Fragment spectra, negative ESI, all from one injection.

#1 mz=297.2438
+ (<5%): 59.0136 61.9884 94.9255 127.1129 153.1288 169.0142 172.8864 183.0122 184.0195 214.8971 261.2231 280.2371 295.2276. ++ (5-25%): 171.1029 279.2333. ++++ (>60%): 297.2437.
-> The ion is C18H33O3-. Confidence 1.00. CE 27.5.
Peaks:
  297.2437 precursor
  279.2333 C18H31O2-
  261.2231 C18H29O-
  171.1029 C9H15O3-
  153.1288 C10H17O-
  127.1129 C8H15O-
  59.0136 C2H3O2-

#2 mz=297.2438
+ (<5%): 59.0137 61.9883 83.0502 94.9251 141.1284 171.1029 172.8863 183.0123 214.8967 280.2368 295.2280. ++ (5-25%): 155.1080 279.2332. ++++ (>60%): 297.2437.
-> The ion is C18H33O3-. Confidence 1.00. CE 27.5.
Peaks:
  297.2437 precursor
  279.2332 C18H31O2-
  171.1029 C9H15O3-
  155.1080 C9H15O2-
  141.1284 C9H17O-
  59.0137 C2H3O2-

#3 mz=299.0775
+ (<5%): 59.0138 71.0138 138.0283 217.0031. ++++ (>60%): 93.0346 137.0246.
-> Ion C13H15O8-, likely [M-H]- of C13H16O8; structure open. Confidence 1.00. CE 27.5.
Structure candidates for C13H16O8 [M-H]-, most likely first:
  Benzoic acid + 1O, O-Hex, O=C(O)c1ccc(OC2OC(CO)C(O)C(O)C2O)cc1 0.15
  not listed 0.85
Peaks:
  137.0246 C7H5O3-
  93.0346 C6H5O-

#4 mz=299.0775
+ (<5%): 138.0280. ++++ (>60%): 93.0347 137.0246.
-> Ion C13H15O8-, likely [M-H]- of C13H16O8; structure open. Confidence 1.00. CE 27.5.
Structure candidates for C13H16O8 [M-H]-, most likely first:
  Benzoic acid + 1O, O-Hex, O=C(O)c1ccc(OC2OC(CO)C(O)C(O)C2O)cc1 0.15
  not listed 0.85
Peaks:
  137.0246 C7H5O3-
  93.0347 C6H5O-

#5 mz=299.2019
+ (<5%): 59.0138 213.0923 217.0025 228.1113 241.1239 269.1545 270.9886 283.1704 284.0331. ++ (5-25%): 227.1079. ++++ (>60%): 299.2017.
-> Ion C20H27O2-, likely [M-H]- of C20H28O2; structure open. Confidence 0.99. CE 27.5.
Structure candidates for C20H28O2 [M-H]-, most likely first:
  Sugiol, CC(C)c1cc2c(cc1O)C1(C)CCCC(C)(C)C1CC2=O 0.29
  7-Oxototarol, CC(C)c1c(O)ccc2c1C(=O)CC1C(C)(C)CCCC21C 0.06
  CC(C)c1cc2c(cc1O)C(=O)CC1C(C)(C)CCCC21C 0.05
  CCc1cc2c(cc1OC)C(=O)CC1C(C)(C)CCCC21C 0.04
  not listed 0.56
Peaks:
  299.2017 precursor
  283.1704 C19H23O2-
  269.1545 C18H21O2-
  241.1239 C16H17O2-
  227.1079 C15H15O2-
  213.0923 C14H13O2-
  59.0138 C2H3O2-

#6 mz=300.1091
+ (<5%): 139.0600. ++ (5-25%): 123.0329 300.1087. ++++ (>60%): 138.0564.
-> Ion C13H18NO7-, likely [M-H]- of C13H19NO7; structure open. Confidence 0.99. CE 27.5.
Structure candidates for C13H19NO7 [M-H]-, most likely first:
  CCC1=C(C)C(=O)N(C2OC(CO)C(O)C(O)C2O)C1=O 0.33
  not listed 0.67
Peaks:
  300.1087 precursor
  138.0564 C7H8NO2-
  123.0329 C6H5NO2-•

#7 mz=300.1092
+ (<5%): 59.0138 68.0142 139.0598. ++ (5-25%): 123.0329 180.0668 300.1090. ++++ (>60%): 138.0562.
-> Ion C13H18NO7-, likely [M-H]- of C13H19NO7; structure open. Confidence 0.99. CE 27.5.
Structure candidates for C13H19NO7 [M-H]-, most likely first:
  CCC1=C(C)C(=O)N(C2OC(CO)C(O)C(O)C2O)C1=O 0.33
  not listed 0.67
Peaks:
  300.1090 precursor
  180.0668 C9H10NO3-
  138.0562 C7H8NO2-

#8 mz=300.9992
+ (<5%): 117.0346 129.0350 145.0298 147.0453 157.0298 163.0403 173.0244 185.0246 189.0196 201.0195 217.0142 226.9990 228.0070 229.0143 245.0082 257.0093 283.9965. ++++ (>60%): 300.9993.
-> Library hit: Ellagic acid; C14H6O8; [M-H]-; O=c1oc2c(O)c(O)cc3c(=O)oc4c(O)c(O)cc1c4c23. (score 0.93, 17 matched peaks). CE 27.5.

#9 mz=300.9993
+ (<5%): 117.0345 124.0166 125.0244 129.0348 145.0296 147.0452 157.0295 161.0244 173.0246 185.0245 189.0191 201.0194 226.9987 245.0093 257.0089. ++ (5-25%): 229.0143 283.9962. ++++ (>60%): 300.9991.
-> C14H6O8, seen as [M-H]-. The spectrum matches Ellagic acid, O=c1oc2c(O)c(O)cc3c(=O)oc4c(O)c(O)cc1c4c23 (MSI level 2). CE 27.5.

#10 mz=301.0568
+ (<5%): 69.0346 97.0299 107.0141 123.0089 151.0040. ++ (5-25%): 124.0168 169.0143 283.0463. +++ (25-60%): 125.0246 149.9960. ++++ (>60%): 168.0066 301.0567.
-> Ion C12H13O9-, likely [M-H]- of C12H14O9; structure open. Confidence 0.99. CE 27.5.
Peaks:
  301.0567 precursor
  283.0463 C12H11O8-
  169.0143 C7H5O5-
  168.0066 C7H4O5-•
  125.0246 C6H5O3-
  124.0168 C6H4O3-•

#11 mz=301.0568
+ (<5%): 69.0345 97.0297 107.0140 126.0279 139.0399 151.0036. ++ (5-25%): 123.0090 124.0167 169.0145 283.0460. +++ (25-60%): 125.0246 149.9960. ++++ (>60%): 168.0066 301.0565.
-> Ion C12H13O9-, likely [M-H]- of C12H14O9; structure open. Confidence 0.99. CE 27.5.
Peaks:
  301.0565 precursor
  283.0460 C12H11O8-
  169.0145 C7H5O5-
  168.0066 C7H4O5-•
  125.0246 C6H5O3-
  124.0167 C6H4O3-•
  97.0297 C5H5O2-

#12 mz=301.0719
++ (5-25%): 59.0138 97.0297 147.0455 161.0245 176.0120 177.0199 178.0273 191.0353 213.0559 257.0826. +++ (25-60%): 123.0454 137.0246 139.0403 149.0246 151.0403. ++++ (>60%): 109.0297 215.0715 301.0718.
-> Level 3: related to the [M-H]- ion of 3`,4,4`,5,7-Pentahydroxyflavan, Oc1cc(O)c2c(c1)OC(c1ccc(O)c(O)c1)CC2O, with +C (+12.0000 Da). Likely C16H14O6, observed as [M-H]-. The link is tentative. CE 27.5.
Peaks:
  301.0718 precursor
  257.0826 C15H13O4-
  215.0715 C13H11O3-
  213.0559 C13H9O3-
  191.0353 C10H7O4-
  178.0273 C9H6O4-•
  177.0199 C9H5O4-
  161.0245 C9H5O3-
  151.0403 C8H7O3-
  149.0246 C8H5O3-
  139.0403 C7H7O3-
  137.0246 C7H5O3-
  123.0454 C7H7O2-
  109.0297 C6H5O2-
  97.0297 C5H5O2-

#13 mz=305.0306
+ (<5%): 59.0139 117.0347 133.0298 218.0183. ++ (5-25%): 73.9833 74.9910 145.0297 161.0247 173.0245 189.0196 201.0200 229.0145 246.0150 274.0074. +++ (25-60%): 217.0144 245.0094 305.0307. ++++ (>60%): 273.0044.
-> The ion is C14H9O8-. Confidence 1.00. CE 27.5.
Peaks:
  305.0307 precursor
  161.0247 C9H5O3-
  145.0297 C9H5O2-
  133.0298 C8H5O2-
  117.0347 C8H5O-

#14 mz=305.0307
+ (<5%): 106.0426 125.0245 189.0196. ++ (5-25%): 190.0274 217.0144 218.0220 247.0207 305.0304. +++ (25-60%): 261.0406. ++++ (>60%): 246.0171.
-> Ion C14H9O8-, likely [M-H]- of C14H10O8; structure open. Confidence 0.99. CE 27.5.
Peaks:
  305.0304 precursor
  261.0406 C13H9O6-
  218.0220 C11H6O5-•
  190.0274 C10H6O4-•

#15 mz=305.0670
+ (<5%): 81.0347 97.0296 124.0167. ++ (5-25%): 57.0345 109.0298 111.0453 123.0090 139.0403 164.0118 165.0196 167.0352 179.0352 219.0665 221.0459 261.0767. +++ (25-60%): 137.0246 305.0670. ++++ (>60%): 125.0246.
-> Epigallocatechin, C15H14O7, [M-H]-, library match (level 2). SMILES Oc1cc(O)c2c(c1)OC(c1cc(O)c(O)c(O)c1)C(O)C2 Isomers are not excluded. CE 27.5.
Peaks:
  305.0670 precursor
  261.0767 C14H13O5-
  221.0459 C11H9O5-
  219.0665 C12H11O4-
  179.0352 C9H7O4-
  167.0352 C8H7O4-
  165.0196 C8H5O4-
  139.0403 C7H7O3-
  137.0246 C7H5O3-
  125.0246 C6H5O3-
  111.0453 C6H7O2-
  109.0298 C6H5O2-
  97.0296 C5H5O2-
  81.0347 C5H5O-
  57.0345 C3H5O-

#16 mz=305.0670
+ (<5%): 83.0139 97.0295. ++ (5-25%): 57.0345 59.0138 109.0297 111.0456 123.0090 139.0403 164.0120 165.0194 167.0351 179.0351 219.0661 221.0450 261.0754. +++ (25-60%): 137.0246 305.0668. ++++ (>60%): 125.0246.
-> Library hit: Epigallocatechin; C15H14O7; [M-H]-; Oc1cc(O)c2c(c1)OC(c1cc(O)c(O)c(O)c1)C(O)C2. CE 27.5.
Peaks:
  305.0668 precursor
  221.0450 C11H9O5-
  219.0661 C12H11O4-
  179.0351 C9H7O4-
  167.0351 C8H7O4-
  165.0194 C8H5O4-
  139.0403 C7H7O3-
  137.0246 C7H5O3-
  125.0246 C6H5O3-
  111.0456 C6H7O2-
  109.0297 C6H5O2-
  97.0295 C5H5O2-
  83.0139 C4H3O2-
  57.0345 C3H5O-

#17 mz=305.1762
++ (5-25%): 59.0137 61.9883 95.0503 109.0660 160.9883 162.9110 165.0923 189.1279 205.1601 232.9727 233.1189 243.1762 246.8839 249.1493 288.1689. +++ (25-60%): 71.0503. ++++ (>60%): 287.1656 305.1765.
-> The ion is C18H25O4-. Confidence 1.00. CE 27.5.
Peaks:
  305.1765 precursor
  287.1656 C18H23O3-
  249.1493 C15H21O3-
  243.1762 C17H23O-
  233.1189 C14H17O3-
  205.1601 C14H21O-
  189.1279 C13H17O-
  165.0923 C10H13O2-
  109.0660 C7H9O-
  95.0503 C6H7O-
  71.0503 C4H7O-
  59.0137 C2H3O2-

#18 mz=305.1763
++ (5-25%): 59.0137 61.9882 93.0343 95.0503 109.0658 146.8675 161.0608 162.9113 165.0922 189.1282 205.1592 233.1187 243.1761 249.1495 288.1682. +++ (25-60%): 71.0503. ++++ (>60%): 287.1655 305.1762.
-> The ion is C18H25O4-. Confidence 1.00. CE 27.5.
Peaks:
  305.1762 precursor
  287.1655 C18H23O3-
  249.1495 C15H21O3-
  243.1761 C17H23O-
  233.1187 C14H17O3-
  205.1592 C14H21O-
  189.1282 C13H17O-
  165.0922 C10H13O2-
  161.0608 C10H9O2-
  109.0658 C7H9O-
  95.0503 C6H7O-
  93.0343 C6H5O-
  71.0503 C4H7O-
  59.0137 C2H3O2-

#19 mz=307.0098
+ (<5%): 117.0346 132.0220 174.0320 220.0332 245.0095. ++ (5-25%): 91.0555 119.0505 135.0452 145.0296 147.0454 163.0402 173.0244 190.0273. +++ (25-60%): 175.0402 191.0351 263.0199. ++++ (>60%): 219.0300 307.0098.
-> Ion C13H7O9-, likely [M-H]- of C13H8O9; structure open. Confidence 1.00. CE 27.5.
Peaks:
  307.0098 precursor
  263.0199 C12H7O7-
  219.0300 C11H7O5-
  191.0351 C10H7O4-
  175.0402 C10H7O3-
  145.0296 C9H5O2-

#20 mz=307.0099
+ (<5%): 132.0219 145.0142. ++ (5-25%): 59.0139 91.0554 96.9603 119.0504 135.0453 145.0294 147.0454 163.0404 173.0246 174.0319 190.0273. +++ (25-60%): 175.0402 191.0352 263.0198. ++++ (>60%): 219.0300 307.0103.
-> Ion C13H7O9-, likely [M-H]- of C13H8O9; structure open. Confidence 1.00. CE 27.5.
Peaks:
  307.0103 precursor
  263.0198 C12H7O7-
  219.0300 C11H7O5-
  191.0352 C10H7O4-
  175.0402 C10H7O3-
  145.0294 C9H5O2-

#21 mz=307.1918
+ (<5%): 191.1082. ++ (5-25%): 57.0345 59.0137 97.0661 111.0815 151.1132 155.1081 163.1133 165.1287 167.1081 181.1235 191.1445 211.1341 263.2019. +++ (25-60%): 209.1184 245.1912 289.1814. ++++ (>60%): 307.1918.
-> Ion C18H27O4-, likely [M-H]- of C18H28O4; structure open. Confidence 0.99. CE 27.5.
Peaks:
  307.1918 precursor
  289.1814 C18H25O3-
  263.2019 C17H27O2-
  245.1912 C17H25O-
  211.1341 C12H19O3-
  209.1184 C12H17O3-
  191.1445 C13H19O-
  191.1082 C12H15O2-
  181.1235 C11H17O2-
  167.1081 C10H15O2-
  165.1287 C11H17O-
  163.1133 C11H15O-
  155.1081 C9H15O2-
  151.1132 C10H15O-
  111.0815 C7H11O-
  97.0661 C6H9O-
  59.0137 C2H3O2-
  57.0345 C3H5O-

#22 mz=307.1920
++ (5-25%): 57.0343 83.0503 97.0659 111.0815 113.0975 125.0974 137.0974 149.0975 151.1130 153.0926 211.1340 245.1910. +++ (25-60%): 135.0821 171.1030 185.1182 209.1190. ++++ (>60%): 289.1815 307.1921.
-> The ion is C18H27O4-. Confidence 1.00. CE 27.5.
Peaks:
  307.1921 precursor
  289.1815 C18H25O3-
  245.1910 C17H25O-
  211.1340 C12H19O3-
  209.1190 C12H17O3-
  185.1182 C10H17O3-
  171.1030 C9H15O3-
  153.0926 C9H13O2-
  151.1130 C10H15O-
  149.0975 C10H13O-
  137.0974 C9H13O-
  135.0821 C9H11O-
  125.0974 C8H13O-
  113.0975 C7H13O-
  111.0815 C7H11O-
  97.0659 C6H9O-
  83.0503 C5H7O-
  57.0343 C3H5O-

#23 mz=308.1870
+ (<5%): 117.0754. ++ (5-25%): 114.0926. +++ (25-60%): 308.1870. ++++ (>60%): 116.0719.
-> Ion C17H26NO4-, likely [M-H]- of C17H27NO4; structure open. Confidence 0.99. CE 27.5.
Structure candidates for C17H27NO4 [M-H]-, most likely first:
  CCC=CCC1C(=O)CCC1CC(=O)NC(C(=O)O)C(C)C (in silico) 0.16
  not listed 0.84
Peaks:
  308.1870 precursor
  116.0719 C5H10NO2-
  114.0926 C6H12NO-

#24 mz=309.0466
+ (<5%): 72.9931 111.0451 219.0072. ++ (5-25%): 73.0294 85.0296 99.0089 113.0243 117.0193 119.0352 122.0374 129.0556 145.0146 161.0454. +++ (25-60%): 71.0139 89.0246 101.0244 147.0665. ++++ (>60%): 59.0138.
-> Ion C10H13O11-, likely [M-H]- of C10H14O11; structure open. Confidence 0.90. CE 27.5.
Peaks:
  161.0454 C6H9O5-
  147.0665 C6H11O4-
  145.0146 C5H5O5-
  129.0556 C6H9O3-
  119.0352 C4H7O4-
  117.0193 C4H5O4-
  113.0243 C5H5O3-
  111.0451 C6H7O2-
  101.0244 C4H5O3-
  99.0089 C4H3O3-
  89.0246 C3H5O3-
  85.0296 C4H5O2-
  73.0294 C3H5O2-
  72.9931 C2HO3-
  71.0139 C3H3O2-
  59.0138 C2H3O2-

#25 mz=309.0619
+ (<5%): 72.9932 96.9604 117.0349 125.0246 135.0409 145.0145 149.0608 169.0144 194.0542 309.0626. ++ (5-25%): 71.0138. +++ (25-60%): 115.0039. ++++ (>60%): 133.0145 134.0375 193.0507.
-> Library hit: feruloyl malate; C14H14O8; [M-H]-; COc1cc(C=CC(=O)OC(CC(=O)O)C(=O)O)ccc1O. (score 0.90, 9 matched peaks). CE 27.5.
Peaks:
  309.0626 precursor
  193.0507 C10H9O4-
  149.0608 C9H9O2-
  134.0375 C8H6O2-•
  133.0145 C4H5O5-
  117.0349 C8H5O-
  115.0039 C4H3O4-
  72.9932 C2HO3-
  71.0138 C3H3O2-

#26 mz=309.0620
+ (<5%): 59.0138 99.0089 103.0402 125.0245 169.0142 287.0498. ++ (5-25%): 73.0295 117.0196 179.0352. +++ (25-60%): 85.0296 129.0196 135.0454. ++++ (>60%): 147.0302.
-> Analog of Chlorogenic Acid (O=C(C=Cc1ccc(O)c(O)c1)OC1CC(O)(C(=O)O)CC(O)C1O); mass difference -44.0262, -C2H4O. That gives C14H14O8 ([M-H]-). The scaffold is a hypothesis. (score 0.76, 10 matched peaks). CE 27.5.
Peaks:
  179.0352 C9H7O4-
  147.0302 C5H7O5-
  135.0454 C8H7O2-
  129.0196 C5H5O4-
  85.0296 C4H5O2-
  73.0295 C3H5O2-
  59.0138 C2H3O2-

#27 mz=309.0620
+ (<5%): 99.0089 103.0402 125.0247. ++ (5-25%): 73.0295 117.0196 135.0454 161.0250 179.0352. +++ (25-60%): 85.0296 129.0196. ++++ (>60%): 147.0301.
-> Ion C14H13O8-, likely [M-H]- of C14H14O8; structure open. Likely class: Cinnamic acids and derivatives. Confidence 0.98. CE 27.5.
Structure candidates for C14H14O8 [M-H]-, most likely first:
  2-[3-(3,4-dihydroxyphenyl)prop-2-enoyloxy]pentanedioic acid, O=C(O)CCC(OC(=O)C=Cc1ccc(O)c(O)c1)C(=O)O 0.30
  not listed 0.70
Peaks:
  179.0352 C9H7O4-
  161.0250 C9H5O3-
  147.0301 C5H7O5-
  135.0454 C8H7O2-
  129.0196 C5H5O4-
  117.0196 C4H5O4-
  103.0402 C4H7O3-
  85.0296 C4H5O2-
  73.0295 C3H5O2-

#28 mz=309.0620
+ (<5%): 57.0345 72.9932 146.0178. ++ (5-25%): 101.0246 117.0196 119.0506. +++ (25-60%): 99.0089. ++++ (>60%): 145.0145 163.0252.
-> Ion C14H13O8-, likely [M-H]- of C14H14O8; structure open. Likely class: Cinnamic acids and derivatives. Confidence 1.00. CE 27.5.
Structure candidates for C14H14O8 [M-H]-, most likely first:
  O=C(C=Cc1ccc(O)cc1)OC(CC(O)C(=O)O)C(=O)O (in silico) 0.17
  not listed 0.83
Peaks:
  163.0252 C5H7O6-
  145.0145 C5H5O5-
  119.0506 C8H7O-
  117.0196 C4H5O4-
  101.0246 C4H5O3-
  99.0089 C4H3O3-

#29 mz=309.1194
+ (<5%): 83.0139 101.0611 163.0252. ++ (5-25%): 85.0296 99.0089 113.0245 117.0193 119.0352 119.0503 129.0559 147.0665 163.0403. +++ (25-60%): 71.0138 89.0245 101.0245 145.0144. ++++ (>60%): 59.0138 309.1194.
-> Ion C12H21O9-, likely [M-H]- of C12H22O9; structure open. Confidence 0.95. CE 27.5.
Peaks:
  309.1194 precursor
  163.0403 C9H7O3-
  147.0665 C6H11O4-
  145.0144 C5H5O5-
  129.0559 C6H9O3-
  119.0503 C8H7O-
  119.0352 C4H7O4-
  117.0193 C4H5O4-
  113.0245 C5H5O3-
  101.0611 C5H9O2-
  101.0245 C4H5O3-
  99.0089 C4H3O3-
  89.0245 C3H5O3-
  85.0296 C4H5O2-
  71.0138 C3H3O2-
  59.0138 C2H3O2-

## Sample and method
Study organism: Stachyurus yunnanensis
MS platform: Q Exactive
Data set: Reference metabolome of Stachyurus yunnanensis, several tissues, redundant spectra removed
